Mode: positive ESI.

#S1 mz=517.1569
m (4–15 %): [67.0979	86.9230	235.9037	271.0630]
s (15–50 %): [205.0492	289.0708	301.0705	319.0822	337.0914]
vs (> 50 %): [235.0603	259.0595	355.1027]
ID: Ion C22H29O14+, likely [M+H]+ of C22H28O14; structure open. Estimated probability 0.98. RT 190 s.
Assigned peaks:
  205.0492: C11H9O4+
  235.0603: C12H11O5+
  259.0595: C14H11O5+
  289.0708: C15H13O6+
  319.0822: C16H15O7+
  337.0914: C16H17O8+
  355.1027: C16H19O9+

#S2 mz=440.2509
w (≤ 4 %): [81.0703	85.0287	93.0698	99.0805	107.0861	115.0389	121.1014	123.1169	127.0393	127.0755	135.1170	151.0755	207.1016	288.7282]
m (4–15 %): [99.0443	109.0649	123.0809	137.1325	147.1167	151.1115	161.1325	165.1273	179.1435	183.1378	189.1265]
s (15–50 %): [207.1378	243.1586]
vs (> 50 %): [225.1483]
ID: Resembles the [M+NH4]+ spectrum of Atractyloside A (CC(C)(OC1OC(CO)C(O)C(O)C1O)C1CCC(O)(CO)C2CC(=O)C(C)(O)C2C1, m/z 466.2647); the precursor differs by -C2H2. That gives C19H34O10 ([M+NH4]+). Treat the relationship as a lead only. RT 203 s.
Assigned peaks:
  81.0703: C6H9+
  85.0287: C4H5O2+
  93.0698: C7H9+
  107.0861: C8H11+
  109.0649: C7H9O+
  121.1014: C9H13+
  123.0809: C8H11O+
  135.1170: C10H15+
  137.1325: C10H17+
  147.1167: C11H15+
  161.1325: C12H17+
  165.1273: C11H17O+
  179.1435: C12H19O+
  207.1378: C13H19O2+
  225.1483: C13H21O3+
  243.1586: C13H23O4+

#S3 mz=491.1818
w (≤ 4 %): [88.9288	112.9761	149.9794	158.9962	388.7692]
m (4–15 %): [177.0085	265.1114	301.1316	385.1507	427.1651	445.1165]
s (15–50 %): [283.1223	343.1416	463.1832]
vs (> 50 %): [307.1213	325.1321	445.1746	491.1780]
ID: No annotation. RT 204 s.

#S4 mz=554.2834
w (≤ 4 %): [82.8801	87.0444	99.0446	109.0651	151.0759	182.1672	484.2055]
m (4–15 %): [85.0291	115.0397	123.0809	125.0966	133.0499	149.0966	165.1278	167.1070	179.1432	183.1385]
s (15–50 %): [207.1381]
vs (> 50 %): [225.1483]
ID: Ion C24H44NO13+, likely [M+NH4]+ of C24H40O13; structure open. Estimated probability 0.98. RT 208 s.
Assigned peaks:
  85.0291: C4H5O2+
  115.0397: C5H7O3+
  123.0809: C8H11O+
  125.0966: C8H13O+
  133.0499: C5H9O4+
  149.0966: C10H13O+
  165.1278: C11H17O+
  167.1070: C10H15O2+
  179.1432: C12H19O+
  183.1385: C11H19O2+
  207.1381: C13H19O2+
  225.1483: C13H21O3+

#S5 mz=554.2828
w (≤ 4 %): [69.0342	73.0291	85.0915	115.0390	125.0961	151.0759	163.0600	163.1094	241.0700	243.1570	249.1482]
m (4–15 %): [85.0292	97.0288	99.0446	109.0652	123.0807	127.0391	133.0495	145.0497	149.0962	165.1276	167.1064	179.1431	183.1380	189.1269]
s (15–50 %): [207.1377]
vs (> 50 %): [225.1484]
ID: Ion C24H44NO13+, likely [M+NH4]+ of C24H40O13; structure open. Estimated probability 0.98. RT 209 s.
Assigned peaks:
  85.0292: C4H5O2+
  97.0288: C5H5O2+
  99.0446: C5H7O2+
  109.0652: C7H9O+
  123.0807: C8H11O+
  127.0391: C6H7O3+
  133.0495: C5H9O4+
  145.0497: C6H9O4+
  149.0962: C10H13O+
  165.1276: C11H17O+
  167.1064: C10H15O2+
  179.1431: C12H19O+
  183.1380: C11H19O2+
  189.1269: C13H17O+
  207.1377: C13H19O2+
  225.1484: C13H21O3+

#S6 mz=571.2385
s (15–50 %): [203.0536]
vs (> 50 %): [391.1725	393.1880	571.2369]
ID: Ion C25H40NaO13+, likely [M+Na]+ of C25H40O13; structure open. Estimated probability 0.99. RT 211 s.
Assigned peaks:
  203.0536: C6H12NaO6+
  391.1725: C19H28NaO7+
  393.1880: C19H30NaO7+
  571.2369: precursor
Possible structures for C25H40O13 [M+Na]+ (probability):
  CC(C=CC1C(COC2OC(CO)C(O)C(O)C2O)=CC(=O)CC1(C)C)OC1OC(CO)C(O)C(O)C1O, p=0.10
  something else, p=0.90

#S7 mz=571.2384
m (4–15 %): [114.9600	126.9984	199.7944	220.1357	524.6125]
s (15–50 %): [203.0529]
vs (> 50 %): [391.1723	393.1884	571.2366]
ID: Ion C25H40NaO13+, likely [M+Na]+ of C25H40O13; structure open. Estimated probability 0.98. RT 212 s.
Assigned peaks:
  203.0529: C6H12NaO6+
  391.1723: C19H28NaO7+
  393.1884: C19H30NaO7+
  571.2366: precursor
Possible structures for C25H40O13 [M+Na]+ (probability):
  CC(C=CC1C(COC2OC(CO)C(O)C(O)C2O)=CC(=O)CC1(C)C)OC1OC(CO)C(O)C(O)C1O, p=0.10
  something else, p=0.90

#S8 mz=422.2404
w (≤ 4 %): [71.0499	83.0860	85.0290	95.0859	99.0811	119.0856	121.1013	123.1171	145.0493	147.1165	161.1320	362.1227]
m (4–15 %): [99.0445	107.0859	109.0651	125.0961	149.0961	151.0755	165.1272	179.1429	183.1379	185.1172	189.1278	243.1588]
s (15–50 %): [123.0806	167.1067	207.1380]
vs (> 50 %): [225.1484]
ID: Ion C19H36NO9+, likely [M+NH4]+ of C19H32O9; structure open. Estimated probability 0.98. RT 214 s.
Assigned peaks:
  99.0445: C5H7O2+
  107.0859: C8H11+
  109.0651: C7H9O+
  123.0806: C8H11O+
  125.0961: C8H13O+
  149.0961: C10H13O+
  151.0755: C9H11O2+
  165.1272: C11H17O+
  167.1067: C10H15O2+
  179.1429: C12H19O+
  183.1379: C11H19O2+
  185.1172: C10H17O3+
  189.1278: C13H17O+
  207.1380: C13H19O2+
  225.1484: C13H21O3+
  243.1588: C13H23O4+

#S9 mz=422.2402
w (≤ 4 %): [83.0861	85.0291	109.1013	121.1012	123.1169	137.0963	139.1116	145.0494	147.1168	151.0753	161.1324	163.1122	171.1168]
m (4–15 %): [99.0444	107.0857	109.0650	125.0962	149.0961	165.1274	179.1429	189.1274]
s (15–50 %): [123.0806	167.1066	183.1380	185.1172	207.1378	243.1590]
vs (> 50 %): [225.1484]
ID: Ion C19H36NO9+, likely [M+NH4]+ of C19H32O9; structure open. Estimated probability 0.96. RT 215 s.
Assigned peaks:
  99.0444: C5H7O2+
  107.0857: C8H11+
  109.0650: C7H9O+
  123.0806: C8H11O+
  125.0962: C8H13O+
  149.0961: C10H13O+
  165.1274: C11H17O+
  167.1066: C10H15O2+
  179.1429: C12H19O+
  183.1380: C11H19O2+
  185.1172: C10H17O3+
  189.1274: C13H17O+
  207.1378: C13H19O2+
  225.1484: C13H21O3+
  243.1590: C13H23O4+

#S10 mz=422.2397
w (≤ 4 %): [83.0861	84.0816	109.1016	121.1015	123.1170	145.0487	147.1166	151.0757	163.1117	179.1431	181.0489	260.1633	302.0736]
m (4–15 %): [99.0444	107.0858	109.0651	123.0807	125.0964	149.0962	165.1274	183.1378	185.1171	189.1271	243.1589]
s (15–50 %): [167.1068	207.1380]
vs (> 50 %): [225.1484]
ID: Ion C19H36NO9+, likely [M+NH4]+ of C19H32O9; structure open. Estimated probability 0.98. RT 217 s.
Assigned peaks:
  99.0444: C5H7O2+
  107.0858: C8H11+
  109.0651: C7H9O+
  123.0807: C8H11O+
  125.0964: C8H13O+
  149.0962: C10H13O+
  165.1274: C11H17O+
  167.1068: C10H15O2+
  183.1378: C11H19O2+
  185.1171: C10H17O3+
  189.1271: C13H17O+
  207.1380: C13H19O2+
  225.1484: C13H21O3+
  243.1589: C13H23O4+

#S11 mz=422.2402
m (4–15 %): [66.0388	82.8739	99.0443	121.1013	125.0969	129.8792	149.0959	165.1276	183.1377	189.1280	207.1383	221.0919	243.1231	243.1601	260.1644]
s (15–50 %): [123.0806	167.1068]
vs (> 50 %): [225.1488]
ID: Ion C19H36NO9+, likely [M+NH4]+ of C19H32O9; structure open. Estimated probability 0.95. RT 218 s.
Assigned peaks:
  99.0443: C5H7O2+
  121.1013: C9H13+
  123.0806: C8H11O+
  125.0969: C8H13O+
  149.0959: C10H13O+
  165.1276: C11H17O+
  167.1068: C10H15O2+
  183.1377: C11H19O2+
  189.1280: C13H17O+
  207.1383: C13H19O2+
  225.1488: C13H21O3+
  243.1231: C12H19O5+
  243.1601: C13H23O4+
  260.1644: C16H22NO2+

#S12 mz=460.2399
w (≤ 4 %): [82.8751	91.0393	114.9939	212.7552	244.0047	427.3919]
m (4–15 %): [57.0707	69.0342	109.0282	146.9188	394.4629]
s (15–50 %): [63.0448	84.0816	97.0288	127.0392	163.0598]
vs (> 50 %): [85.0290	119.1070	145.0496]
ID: Ion C18H38NO12+, likely [M+NH4]+ of C18H34O12; structure open. Estimated probability 0.98. RT 220 s.
Assigned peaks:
  57.0707: C4H9+
  63.0448: C2H7O2+
  69.0342: C4H5O+
  85.0290: C4H5O2+
  97.0288: C5H5O2+
  109.0282: C6H5O2+
  119.1070: C6H15O2+
  127.0392: C6H7O3+
  145.0496: C6H9O4+
  163.0598: C6H11O5+
Possible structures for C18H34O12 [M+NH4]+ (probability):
  CCCCOCCOC1OC(CO)C(OC2OC(CO)C(O)C(O)C2O)C(O)C1O (in silico), p=0.06
  CCCCOCCOC1OC(COC2OC(CO)C(O)C(O)C2O)C(O)C(O)C1O (in silico), p=0.04
  something else, p=0.90

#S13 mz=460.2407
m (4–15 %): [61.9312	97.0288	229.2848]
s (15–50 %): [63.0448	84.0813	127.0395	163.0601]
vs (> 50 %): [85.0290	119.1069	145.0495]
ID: Ion C18H38NO12+, likely [M+NH4]+ of C18H34O12; structure open. Estimated probability 0.98. RT 221 s.
Assigned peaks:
  63.0448: C2H7O2+
  85.0290: C4H5O2+
  97.0288: C5H5O2+
  119.1069: C6H15O2+
  127.0395: C6H7O3+
  145.0495: C6H9O4+
  163.0601: C6H11O5+
Possible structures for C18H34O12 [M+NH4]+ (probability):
  CCCCOCCOC1OC(CO)C(OC2OC(CO)C(O)C(O)C2O)C(O)C1O (in silico), p=0.06
  CCCCOCCOC1OC(COC2OC(CO)C(O)C(O)C2O)C(O)C(O)C1O (in silico), p=0.04
  something else, p=0.90

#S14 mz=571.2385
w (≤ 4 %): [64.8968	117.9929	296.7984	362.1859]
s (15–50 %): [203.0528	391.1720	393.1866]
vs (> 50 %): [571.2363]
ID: Ion C25H40NaO13+, likely [M+Na]+ of C25H40O13; structure open. Estimated probability 0.98. RT 224 s.
Assigned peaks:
  203.0528: C6H12NaO6+
  391.1720: C19H28NaO7+
  571.2363: precursor
Possible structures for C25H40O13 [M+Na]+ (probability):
  CC(C=CC1C(COC2OC(CO)C(O)C(O)C2O)=CC(=O)CC1(C)C)OC1OC(CO)C(O)C(O)C1O, p=0.10
  something else, p=0.90

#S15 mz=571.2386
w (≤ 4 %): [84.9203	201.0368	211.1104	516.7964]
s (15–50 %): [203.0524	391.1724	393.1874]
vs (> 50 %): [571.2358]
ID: Ion C25H40NaO13+, likely [M+Na]+ of C25H40O13; structure open. Estimated probability 0.99. RT 224 s.
Assigned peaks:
  201.0368: C6H10NaO6+
  203.0524: C6H12NaO6+
  211.1104: C13H16NaO+
  391.1724: C19H28NaO7+
  393.1874: C19H30NaO7+
  571.2358: precursor
Possible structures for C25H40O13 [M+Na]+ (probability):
  CC(C=CC1C(COC2OC(CO)C(O)C(O)C2O)=CC(=O)CC1(C)C)OC1OC(CO)C(O)C(O)C1O, p=0.10
  something else, p=0.90

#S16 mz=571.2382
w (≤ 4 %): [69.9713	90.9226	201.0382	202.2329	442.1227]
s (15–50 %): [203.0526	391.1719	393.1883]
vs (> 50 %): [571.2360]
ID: Ion C25H40NaO13+, likely [M+Na]+ of C25H40O13; structure open. Estimated probability 0.98. RT 225 s.
Assigned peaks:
  201.0382: C6H10NaO6+
  203.0526: C6H12NaO6+
  391.1719: C19H28NaO7+
  393.1883: C19H30NaO7+
  571.2360: precursor
Possible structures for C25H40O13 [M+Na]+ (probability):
  CC(C=CC1C(COC2OC(CO)C(O)C(O)C2O)=CC(=O)CC1(C)C)OC1OC(CO)C(O)C(O)C1O, p=0.10
  something else, p=0.90

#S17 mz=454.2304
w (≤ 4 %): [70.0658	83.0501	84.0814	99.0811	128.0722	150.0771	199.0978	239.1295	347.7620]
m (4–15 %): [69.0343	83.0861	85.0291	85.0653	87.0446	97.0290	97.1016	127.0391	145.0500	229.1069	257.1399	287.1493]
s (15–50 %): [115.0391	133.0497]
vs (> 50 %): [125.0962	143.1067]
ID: Ion C19H36NO11+, likely [M+NH4]+ of C19H32O11; structure open. Likely class: Fatty Acyls. Estimated probability 0.93. RT 227 s.
Assigned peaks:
  69.0343: C4H5O+
  83.0861: C6H11+
  85.0291: C4H5O2+
  85.0653: C5H9O+
  87.0446: C4H7O2+
  97.0290: C5H5O2+
  97.1016: C7H13+
  115.0391: C5H7O3+
  125.0962: C8H13O+
  127.0391: C6H7O3+
  133.0497: C5H9O4+
  143.1067: C8H15O2+
  145.0500: C6H9O4+
  229.1069: C11H17O5+
  257.1399: C13H21O5+
  287.1493: C14H23O6+
Possible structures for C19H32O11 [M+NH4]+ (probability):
  CC(=O)CCC=C(C)COC1OC(COC2OCC(O)(CO)C2O)C(O)C(O)C1O (in silico), p=0.15
  something else, p=0.85

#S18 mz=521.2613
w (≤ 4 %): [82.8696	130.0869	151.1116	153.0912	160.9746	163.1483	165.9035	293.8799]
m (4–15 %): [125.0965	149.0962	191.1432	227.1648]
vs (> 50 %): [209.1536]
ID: Composition C24H41O12+; not identified further. Estimated probability 1.00. RT 227 s.
Assigned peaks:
  125.0965: C8H13O+
  149.0962: C10H13O+
  191.1432: C13H19O+
  209.1536: C13H21O2+
  227.1648: C13H23O3+

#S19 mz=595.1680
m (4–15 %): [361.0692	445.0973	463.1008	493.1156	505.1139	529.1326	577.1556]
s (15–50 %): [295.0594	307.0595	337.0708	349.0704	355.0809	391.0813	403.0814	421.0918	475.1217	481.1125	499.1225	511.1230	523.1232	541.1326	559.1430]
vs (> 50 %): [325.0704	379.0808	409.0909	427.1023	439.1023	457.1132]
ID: [M+H]+, C27H30O15, C1(O)C(c2c(O)c(C3OC(CO)C(O)C(O)C3O)c(O)c3c(=O)cc(-c4ccc(O)cc4)oc23)OC(CO)C(O)C1O, Vicenin 2 [level 2] No standard was run, so an isomer is possible. RT 227 s.
Assigned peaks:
  295.0594: C17H11O5+
  307.0595: C18H11O5+
  325.0704: C18H13O6+
  337.0708: C19H13O6+
  355.0809: C19H15O7+
  427.1023: C22H19O9+
  445.0973: C18H21O13+
  457.1132: C23H21O10+
  463.1008: C25H19O9+
  481.1125: C25H21O10+
  493.1156: C26H21O10+
  499.1225: C25H23O11+ (C2H8O4 lost)
  505.1139: C27H21O10+ (H10O5 lost)
  511.1230: C26H23O11+ (CH8O4 lost)
  523.1232: C27H23O11+ (H8O4 lost)
  541.1326: C27H25O12+ (3 H2O lost)
  559.1430: C27H27O13+ (2 H2O lost)

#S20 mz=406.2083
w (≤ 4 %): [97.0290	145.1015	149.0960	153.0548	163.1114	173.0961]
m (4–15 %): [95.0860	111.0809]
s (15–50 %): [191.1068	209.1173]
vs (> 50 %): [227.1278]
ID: Ion C18H32NO9+, likely [M+NH4]+ of C18H28O9; structure open. Estimated probability 0.97. RT 229 s.
Assigned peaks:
  95.0860: C7H11+
  111.0809: C7H11O+
  191.1068: C12H15O2+
  209.1173: C12H17O3+
  227.1278: C12H19O4+
Possible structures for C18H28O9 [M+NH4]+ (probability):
  12:4+3O fatty acyl hexoside, O=C(O)CC1CCC(=O)C1CC=CCCOC1OC(CO)C(O)C(O)C1O, p=0.19
  O=C(O)CC1CCC(=O)C1CC=CCCOC1(O)C(CO)OCC(O)C1O, p=0.04
  O=C(O)CC1CCC(=O)C1CC=CCCOC1C(CO)OC(O)C(O)C1O, p=0.03
  O=C(O)CC1CCC(=O)C1CC=CCCOCC1OC(O)C(O)C(O)C1O, p=0.03
  something else, p=0.71

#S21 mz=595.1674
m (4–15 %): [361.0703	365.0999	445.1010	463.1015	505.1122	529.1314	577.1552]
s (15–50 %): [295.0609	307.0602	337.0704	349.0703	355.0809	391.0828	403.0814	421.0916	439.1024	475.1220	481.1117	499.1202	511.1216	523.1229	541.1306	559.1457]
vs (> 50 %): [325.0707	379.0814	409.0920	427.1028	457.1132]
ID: Neutral formula C27H30O15 ([M+H]+); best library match Vicenin 2, SMILES O=c1cc(-c2ccc(O)cc2)oc2c(C3OC(CO)C(O)C(O)C3O)c(O)c(C3OC(CO)C(O)C(O)C3O)c(O)c12. Could also be 5,7-dihydroxy-3-(4-hydroxyphenyl)-6,8-bis[3,4,5-trihydroxy-6-(hydroxymethyl)oxan-2-yl]chromen-4-one (O=c1c(-c2ccc(O)cc2)coc2c(C3OC(CO)C(O)C(O)C3O)c(O)c(C3OC(CO)C(O)C(O)C3O)c(O)c12). RT 229 s.
Assigned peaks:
  295.0609: C17H11O5+
  307.0602: C18H11O5+
  325.0707: C18H13O6+
  337.0704: C19H13O6+
  355.0809: C19H15O7+
  427.1028: C22H19O9+
  457.1132: C23H21O10+
  463.1015: C25H19O9+
  481.1117: C25H21O10+
  505.1122: C27H21O10+ (H10O5 lost)
  511.1216: C26H23O11+ (CH8O4 lost)
  523.1229: C27H23O11+ (H8O4 lost)
  559.1457: C27H27O13+ (2 H2O lost)

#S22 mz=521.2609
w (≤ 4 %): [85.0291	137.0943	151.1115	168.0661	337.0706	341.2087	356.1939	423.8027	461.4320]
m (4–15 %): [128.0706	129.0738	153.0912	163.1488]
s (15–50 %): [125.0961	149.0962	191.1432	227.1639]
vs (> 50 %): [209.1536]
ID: Ion C24H41O12+, likely [M+H]+ of C24H40O12; structure open. Estimated probability 0.93. RT 230 s.
Assigned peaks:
  125.0961: C8H13O+
  149.0962: C10H13O+
  153.0912: C9H13O2+
  163.1488: C12H19+
  191.1432: C13H19O+
  209.1536: C13H21O2+
  227.1639: C13H23O3+

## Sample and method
Source: Beaucarnea recurvata
Mass spectrometer: Orbitrap Fusion
Material: leaf
Setting: botanical garden, adult live plants
Title: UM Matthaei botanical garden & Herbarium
